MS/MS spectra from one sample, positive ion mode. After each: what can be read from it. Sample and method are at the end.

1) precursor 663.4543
- above 40% of base peak: 495.2657 [C30H40O4P+] 496.2699 [C30H41O4P+•] 551.3277 [C34H48O4P+] 552.3341 [C34H49O4P+•] 607.3906 [C38H56O4P+ (loss of C4H8)]
- 10-40%: 101.0746 439.2055 [C26H32O4P+] 440.2128 [C26H33O4P+•] 497.2672 519.3719 523.4611 553.3143 608.3962 663.4549 [C42H64O4P+ precursor]
- below 10%: 125.0792 130.0974 149.0625 166.0919 167.1131 185.1549 187.1130 211.2022 225.8936 227.1801 274.1955 281.2963 286.3111 309.2326 439.2750 440.1109 446.3254 482.5293 520.3959 645.6211 660.6554 661.5698
Annotation?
Level 3: C42H63O4P | [M+H]+ | Tris(2,4-di-tert-butylphenyl)phosphate or isomer | CC(C)(C)c1ccc(OP(=O)(Oc2ccc(C(C)(C)C)cc2C(C)(C)C)Oc2ccc(C(C)(C)C)cc2C(C)(C)C)c(C(C)(C)C)c1. (Organic phosphoric acids and derivatives). Eluted at 638 s.

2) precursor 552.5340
- above 40% of base peak: 264.2684 [C18H34N+]
- 10-40%: 252.2666 [C17H34N+] 265.2701 278.2821 [C19H36N+] 282.2797 [C18H36NO+] 550.6286
- below 10%: 95.0825 253.2689 266.2776 270.2796 [C17H36NO+] 280.2900 283.2884 464.5154 [C32H66N+ (loss of C3H4O3)] 517.5153 534.5582 535.5258
What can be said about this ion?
Cer 18:1;O2/17:0, C35H69NO3, [M+H]+; ceramide by its class-specific fragments. Double-bond positions are not determined. Eluted at 633 s.

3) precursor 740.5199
- above 40% of base peak: 599.5037 [C39H67O4+]
- 10-40%: 83.0832 100.0775 101.0703 102.0740 121.1026 127.0362 137.1043 138.0579 201.1073 214.0480 [C5H13NO6P+] 222.1145 253.0681 277.2162 [C18H29O2+] 281.1421 [C18H19NO2+•] 310.3127 313.2721 [C19H37O3+] 313.3252 321.2386 321.6977 325.2729 [C20H37O3+] 330.2797 [C22H36NO+] 331.2912 334.1739 365.3380 367.3545 [C24H47O2+] 391.2576 406.8147 428.3582 537.5461 549.5363 [C40H69+] 600.5043 603.5244 619.1568 621.3152 682.4713
What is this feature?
Fragments are those of a phosphatidylethanolamine. Mass fits PE 36:4, C41H74NO8P, as [M+H]+. Eluted at 524 s.

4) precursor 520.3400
- above 40% of base peak: 184.0732 [C5H15NO4P+]
- 10-40%: 107.0901 119.0890 124.9989 [C2H6O4P+] 337.2658 339.2881 [C21H39O3+]
- below 10%: 86.0961 [C5H12N+] 104.1065 [C5H14NO+] 133.1003 [C10H13+] 142.9354 149.1252 158.0122 185.0111 185.0727 186.0752 207.9642 240.1378 [C16H18NO+] 241.0091 243.0607 265.1705 268.1536 [C14H22NO4+] 288.2898 [C17H38NO2+] 289.2998 293.2045 303.2209 308.1979 [C14H31NO4P+] 319.2354 337.2042 338.2051 338.9988 343.1582 346.2399 353.0941 359.1147 454.8349 520.3384 [C26H51NO7P+ precursor]
Best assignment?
Level 3: LPC 18:2 | C26H50NO7P | [M+H]+. Eluted at 357 s.

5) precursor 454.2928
- above 40% of base peak: 313.2739 [C19H37O3+]
- 10-40%: 123.1155 282.2785 [C18H36NO+] 314.2765
- below 10%: 89.0576 95.0804 99.1173 [C7H15+] 105.0640 109.0991 121.1026 124.0273 135.1168 [C10H15+] 140.0716 155.0155 156.0170 167.1024 173.0167 184.9839 [C3H6O7P+] 188.0599 193.1976 208.1276 209.1527 [C13H21O2+] 217.1536 223.1081 [C9H20O4P+] 239.2352 [C16H31O+] 250.1937 257.1270 257.2420 263.1479 283.2860 344.2417 356.1562 374.3483 393.2550 439.1719 447.2149
Best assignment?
[M+H]+ of LPE 16:0, C21H44NO7P (rule-based lipid annotation). Eluted at 406 s.

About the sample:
Organism listed for the study: Pseudomonas aeruginosa group
Acquired on: maXis
Study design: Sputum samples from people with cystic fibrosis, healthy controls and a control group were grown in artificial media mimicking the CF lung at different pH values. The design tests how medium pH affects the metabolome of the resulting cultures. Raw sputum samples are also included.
Setting: pH 7
Material: sputum culture in artificial CF medium
Title: WinCF pH Experiments
